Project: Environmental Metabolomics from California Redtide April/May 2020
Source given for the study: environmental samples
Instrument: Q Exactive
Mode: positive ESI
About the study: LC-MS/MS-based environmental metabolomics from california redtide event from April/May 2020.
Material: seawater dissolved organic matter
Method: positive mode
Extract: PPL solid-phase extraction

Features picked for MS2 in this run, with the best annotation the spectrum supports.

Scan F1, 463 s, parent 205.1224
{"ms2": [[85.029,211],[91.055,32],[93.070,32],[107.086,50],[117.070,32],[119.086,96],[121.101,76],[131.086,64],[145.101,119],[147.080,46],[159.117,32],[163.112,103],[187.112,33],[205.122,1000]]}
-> Ion formula C13H17O2+; adduct and structure open. Estimated probability 1.00.

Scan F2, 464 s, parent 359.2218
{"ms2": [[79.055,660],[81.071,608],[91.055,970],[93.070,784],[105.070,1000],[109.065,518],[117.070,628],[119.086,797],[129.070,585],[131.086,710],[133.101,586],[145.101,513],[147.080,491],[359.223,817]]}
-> Assigned ions: 119.086 C9H11+, 105.070 C8H9+, 93.070 C7H9+, 91.055 C7H7+. C22H31O4+; most likely C22H30O4 as [M+H]+. No structure assigned. Estimated probability 0.95.
Ranked candidates for C22H30O4 [M+H]+: 24% Canrenoic acid, CC12CCC(=O)C=C1C=CC1C2CCC2(C)C1CCC2(O)CCC(=O)O | 4% 13-epi-13-J4-NeuroP, CCC1C(=O)C=CC1C=CC(O)CC=CCC=CCC=CCCC(=O)O | 72% something else

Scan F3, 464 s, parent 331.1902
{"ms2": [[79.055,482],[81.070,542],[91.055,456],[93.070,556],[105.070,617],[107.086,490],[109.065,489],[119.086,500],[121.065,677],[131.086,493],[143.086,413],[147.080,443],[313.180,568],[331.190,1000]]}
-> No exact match. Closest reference: Canrenoic acid, CC12CCC(=O)C=C1C=CC1C2CCC2(C)C1CCC2(O)CCC(=O)O ([M+H]+ 359.2217), shifted by -28.0313 (-C2H4). So [M+H]+ of C20H26O4. Treat the relationship as a lead only.

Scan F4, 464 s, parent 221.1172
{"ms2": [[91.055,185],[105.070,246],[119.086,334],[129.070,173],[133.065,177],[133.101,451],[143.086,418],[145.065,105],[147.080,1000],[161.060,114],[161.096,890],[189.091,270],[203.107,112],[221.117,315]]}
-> Fragment formulas: 161.096 C11H13O+, 147.080 C10H11O+, 133.101 C10H13+. Ion formula C13H17O3+; adduct and structure open. Estimated probability 1.00.

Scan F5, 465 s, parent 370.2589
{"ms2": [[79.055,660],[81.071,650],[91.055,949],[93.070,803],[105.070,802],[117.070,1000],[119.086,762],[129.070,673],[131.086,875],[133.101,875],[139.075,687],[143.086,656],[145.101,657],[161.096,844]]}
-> Peaks explained: 131.086 C10H11+, 117.070 C9H9+, 91.055 C7H7+. Ion formula C20H36NO5+; adduct and structure open. Estimated probability 1.00.

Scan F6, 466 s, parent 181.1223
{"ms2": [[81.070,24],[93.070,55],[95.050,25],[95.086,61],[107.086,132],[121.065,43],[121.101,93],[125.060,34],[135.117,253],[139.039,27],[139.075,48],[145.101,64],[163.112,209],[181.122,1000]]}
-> Losses: H2O (water) to 163.112, H4O2 (two waters) to 145.101, CH2O2 (formic acid (or H2O + CO)) to 135.117. [M+H]+, C11H16O2, CC1(C)CCCC2(C)OC(=O)C=C12, Dihydroactinidiolide [level 2]. Class: Organoheterocyclic compounds > Benzofurans.

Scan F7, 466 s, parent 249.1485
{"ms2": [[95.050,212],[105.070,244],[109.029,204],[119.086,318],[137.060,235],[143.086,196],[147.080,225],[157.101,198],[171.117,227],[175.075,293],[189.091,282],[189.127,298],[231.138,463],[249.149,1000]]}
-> Fragments: 231.138 C15H19O2+, 119.086 C9H11+. C15H21O3+; most likely C15H20O3 as [M+H]+. No structure assigned. Estimated probability 0.76.

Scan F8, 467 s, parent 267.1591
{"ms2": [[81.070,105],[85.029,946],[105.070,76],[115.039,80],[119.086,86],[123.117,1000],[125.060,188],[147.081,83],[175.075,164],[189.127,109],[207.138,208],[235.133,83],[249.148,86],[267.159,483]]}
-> Fragments: 123.117 C9H15+, 85.029 C4H5O2+. Ion formula C15H23O4+; adduct and structure open. Estimated probability 1.00.

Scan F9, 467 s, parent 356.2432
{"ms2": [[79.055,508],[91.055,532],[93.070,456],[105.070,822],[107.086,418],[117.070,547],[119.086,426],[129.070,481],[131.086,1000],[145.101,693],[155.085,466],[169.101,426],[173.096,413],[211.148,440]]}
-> Ion formula C19H34NO5+; adduct and structure open. Estimated probability 0.99.

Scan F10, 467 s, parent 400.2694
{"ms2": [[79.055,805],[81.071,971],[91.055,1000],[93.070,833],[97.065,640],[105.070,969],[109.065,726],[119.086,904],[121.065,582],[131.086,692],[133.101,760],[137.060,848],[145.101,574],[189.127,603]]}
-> C21H38NO6+; most likely C21H34O6 as [M+NH4]+. No structure assigned. Estimated probability 0.97.

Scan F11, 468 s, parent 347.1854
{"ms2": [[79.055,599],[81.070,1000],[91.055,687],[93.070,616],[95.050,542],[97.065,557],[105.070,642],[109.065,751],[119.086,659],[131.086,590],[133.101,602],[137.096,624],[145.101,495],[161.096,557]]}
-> Fragment formulas: 109.065 C7H9O+, 81.070 C6H9+. Ion formula probably C20H27O5+. Estimated probability 0.63.

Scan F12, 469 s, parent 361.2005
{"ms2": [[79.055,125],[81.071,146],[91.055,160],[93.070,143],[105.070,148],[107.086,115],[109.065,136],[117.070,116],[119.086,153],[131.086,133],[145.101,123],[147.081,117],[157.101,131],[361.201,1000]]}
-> Assigned ions: 119.086 C9H11+, 109.065 C7H9O+, 105.070 C8H9+, 93.070 C7H9+, 91.055 C7H7+, 81.071 C6H9+. Ion formula C21H29O5+; adduct and structure open. Estimated probability 1.00.

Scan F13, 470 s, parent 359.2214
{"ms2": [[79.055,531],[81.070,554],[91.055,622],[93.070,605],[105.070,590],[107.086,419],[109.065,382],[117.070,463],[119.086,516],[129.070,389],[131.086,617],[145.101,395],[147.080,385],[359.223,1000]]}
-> Peaks explained: 131.086 C10H11+, 93.070 C7H9+, 91.055 C7H7+. C22H31O4+; most likely C22H30O4 as [M+H]+. No structure assigned. Estimated probability 0.95.
Ranked candidates for C22H30O4 [M+H]+: 24% Canrenoic acid, CC12CCC(=O)C=C1C=CC1C2CCC2(C)C1CCC2(O)CCC(=O)O | 4% 13-epi-13-J4-NeuroP, CCC1C(=O)C=CC1C=CC(O)CC=CCC=CCC=CCCC(=O)O | 72% something else

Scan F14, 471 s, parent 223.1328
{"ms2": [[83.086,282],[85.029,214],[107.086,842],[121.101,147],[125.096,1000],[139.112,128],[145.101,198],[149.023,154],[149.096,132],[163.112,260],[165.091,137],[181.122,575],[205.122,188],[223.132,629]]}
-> Ion formula C13H19O3+; adduct and structure open. Estimated probability 1.00.

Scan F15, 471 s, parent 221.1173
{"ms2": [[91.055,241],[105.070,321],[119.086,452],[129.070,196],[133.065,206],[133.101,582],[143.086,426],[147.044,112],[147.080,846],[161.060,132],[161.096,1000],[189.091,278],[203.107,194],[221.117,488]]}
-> Ion formula C13H17O3+; adduct and structure open. Estimated probability 1.00.

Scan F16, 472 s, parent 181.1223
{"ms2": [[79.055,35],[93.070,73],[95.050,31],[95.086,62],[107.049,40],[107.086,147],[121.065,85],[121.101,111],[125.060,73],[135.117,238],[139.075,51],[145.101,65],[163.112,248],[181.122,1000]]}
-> Neutral formula C11H16O2 ([M+H]+); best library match Dihydroactinidiolide, SMILES CC1(C)CCCC2(C)OC(=O)C=C12. Possibly an in-source product of F14.

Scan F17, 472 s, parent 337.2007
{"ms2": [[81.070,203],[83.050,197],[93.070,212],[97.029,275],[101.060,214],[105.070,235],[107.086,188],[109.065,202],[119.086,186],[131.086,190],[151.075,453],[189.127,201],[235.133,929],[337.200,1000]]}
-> Fragments: 235.133 C14H19O3+, 151.075 C9H11O2+, 105.070 C8H9+, 101.060 C5H9O2+, 97.029 C5H5O2+, 93.070 C7H9+. C19H29O5+; most likely C19H28O5 as [M+H]+. No structure assigned. Estimated probability 0.77.

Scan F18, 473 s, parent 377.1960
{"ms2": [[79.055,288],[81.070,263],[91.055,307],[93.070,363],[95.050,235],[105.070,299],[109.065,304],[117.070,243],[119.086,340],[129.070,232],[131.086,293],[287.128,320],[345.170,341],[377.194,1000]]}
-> No annotation.

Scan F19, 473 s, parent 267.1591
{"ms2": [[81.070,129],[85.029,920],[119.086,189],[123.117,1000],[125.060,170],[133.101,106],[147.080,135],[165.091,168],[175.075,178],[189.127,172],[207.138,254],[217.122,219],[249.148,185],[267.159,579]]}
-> Main product ions: 207.138 C13H19O2+, 123.117 C9H15+, 85.029 C4H5O2+. Ion formula C15H23O4+; adduct and structure open. Estimated probability 1.00.

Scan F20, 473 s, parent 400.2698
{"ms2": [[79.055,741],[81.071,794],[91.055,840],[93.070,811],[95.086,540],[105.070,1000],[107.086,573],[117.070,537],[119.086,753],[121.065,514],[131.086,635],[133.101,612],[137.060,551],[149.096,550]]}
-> Level 3: related to the [M+NH4]+ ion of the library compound, CC1CCC2(C)C(CC(O)C(O)C23CO3)C1(C)CCC1=CC(=O)OC1O, with +CH4 (+16.0313 Da). So [M+NH4]+ of C21H34O6. The link is tentative.

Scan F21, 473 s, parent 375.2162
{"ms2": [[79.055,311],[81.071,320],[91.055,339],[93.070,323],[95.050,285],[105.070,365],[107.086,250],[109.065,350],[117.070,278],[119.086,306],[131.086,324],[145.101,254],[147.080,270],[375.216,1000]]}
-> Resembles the [M+H]+ spectrum of Bufarenogin (CC12CCC(O)CC1CCC1C2C(=O)C(O)C2(C)C(c3ccc(=O)oc3)CCC12O, m/z 417.2272); the precursor differs by -C2H2O. That gives C22H30O5 ([M+H]+). The scaffold is a hypothesis.

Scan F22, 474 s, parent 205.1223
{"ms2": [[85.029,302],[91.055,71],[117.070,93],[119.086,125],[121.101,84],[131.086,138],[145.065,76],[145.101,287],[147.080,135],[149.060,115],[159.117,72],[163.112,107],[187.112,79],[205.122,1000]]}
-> Main product ions: 147.080 C10H11O+, 145.101 C11H13+, 131.086 C10H11+, 85.029 C4H5O2+. Ion formula C13H17O2+; adduct and structure open. Estimated probability 1.00.

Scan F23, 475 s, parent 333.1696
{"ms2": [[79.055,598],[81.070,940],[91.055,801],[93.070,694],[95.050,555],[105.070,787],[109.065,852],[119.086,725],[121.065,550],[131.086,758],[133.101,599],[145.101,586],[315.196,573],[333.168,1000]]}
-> Unknown.

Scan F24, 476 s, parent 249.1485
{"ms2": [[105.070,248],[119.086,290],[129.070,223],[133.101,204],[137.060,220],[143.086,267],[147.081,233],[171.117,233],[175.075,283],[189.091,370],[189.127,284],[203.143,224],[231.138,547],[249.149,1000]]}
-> Ion formula C15H21O3+; adduct and structure open. Estimated probability 1.00.

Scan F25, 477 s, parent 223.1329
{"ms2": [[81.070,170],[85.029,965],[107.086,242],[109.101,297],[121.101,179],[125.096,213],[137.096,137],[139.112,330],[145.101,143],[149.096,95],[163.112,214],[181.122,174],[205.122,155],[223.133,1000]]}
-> Ion formula C13H19O3+; adduct and structure open. Estimated probability 1.00.

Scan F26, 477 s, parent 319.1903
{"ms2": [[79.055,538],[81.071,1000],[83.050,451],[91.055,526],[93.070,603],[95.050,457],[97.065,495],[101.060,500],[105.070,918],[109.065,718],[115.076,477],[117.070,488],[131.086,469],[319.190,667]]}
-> C19H27O4+; most likely C19H26O4 as [M+H]+. No structure assigned. Estimated probability 0.84.

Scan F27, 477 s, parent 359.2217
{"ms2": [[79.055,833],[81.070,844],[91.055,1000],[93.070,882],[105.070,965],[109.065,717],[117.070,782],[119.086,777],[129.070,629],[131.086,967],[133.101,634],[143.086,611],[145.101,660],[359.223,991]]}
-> Fragment formulas: 131.086 C10H11+, 91.055 C7H7+. C22H31O4+; most likely C22H30O4 as [M+H]+. No structure assigned. Estimated probability 0.96.
Ranked candidates for C22H30O4 [M+H]+: 24% Canrenoic acid, CC12CCC(=O)C=C1C=CC1C2CCC2(C)C1CCC2(O)CCC(=O)O | 4% 13-epi-13-J4-NeuroP, CCC1C(=O)C=CC1C=CC(O)CC=CCC=CCC=CCCC(=O)O | 72% something else

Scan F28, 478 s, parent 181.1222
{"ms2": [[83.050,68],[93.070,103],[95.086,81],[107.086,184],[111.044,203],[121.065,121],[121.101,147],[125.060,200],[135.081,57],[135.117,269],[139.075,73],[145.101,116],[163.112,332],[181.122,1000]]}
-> Ion formula C11H17O2+; adduct and structure open. Estimated probability 1.00.

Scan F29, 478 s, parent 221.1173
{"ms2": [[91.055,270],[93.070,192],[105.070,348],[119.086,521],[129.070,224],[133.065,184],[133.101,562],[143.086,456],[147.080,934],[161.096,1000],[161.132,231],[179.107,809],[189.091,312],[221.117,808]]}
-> Ion formula C13H17O3+; adduct and structure open. Estimated probability 1.00.

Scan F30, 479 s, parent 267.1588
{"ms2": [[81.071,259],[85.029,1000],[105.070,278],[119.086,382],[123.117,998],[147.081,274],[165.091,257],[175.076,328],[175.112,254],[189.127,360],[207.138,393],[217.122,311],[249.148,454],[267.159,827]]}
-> Main product ions: 249.148 C15H21O3+, 123.117 C9H15+, 85.029 C4H5O2+. Ion formula C15H23O4+; adduct and structure open. Estimated probability 1.00.

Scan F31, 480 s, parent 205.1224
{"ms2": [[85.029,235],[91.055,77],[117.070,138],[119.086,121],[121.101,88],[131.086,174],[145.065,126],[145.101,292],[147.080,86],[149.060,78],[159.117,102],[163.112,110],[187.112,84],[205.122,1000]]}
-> Main product ions: 145.101 C11H13+, 131.086 C10H11+, 85.029 C4H5O2+. Ion formula C13H17O2+; adduct and structure open. Estimated probability 1.00.

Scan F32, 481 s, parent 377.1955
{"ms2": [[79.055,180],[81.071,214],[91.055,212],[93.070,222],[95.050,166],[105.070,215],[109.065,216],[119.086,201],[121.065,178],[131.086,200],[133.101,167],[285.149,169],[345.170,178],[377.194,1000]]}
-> No confident match or formula.

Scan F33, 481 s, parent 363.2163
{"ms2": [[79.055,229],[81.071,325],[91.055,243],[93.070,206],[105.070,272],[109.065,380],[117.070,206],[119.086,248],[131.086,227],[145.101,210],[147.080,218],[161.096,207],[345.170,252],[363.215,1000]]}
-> Assigned ions: 109.065 C7H9O+, 105.070 C8H9+, 81.071 C6H9+. Formula C21H30O5, ion [M+H]+. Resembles Hydrocortisone (CC12CCC(=O)C=C1CCC1C2C(O)CC2(C)C1CCC2(O)C(=O)CO) but not peak for peak; possibly an isomer.
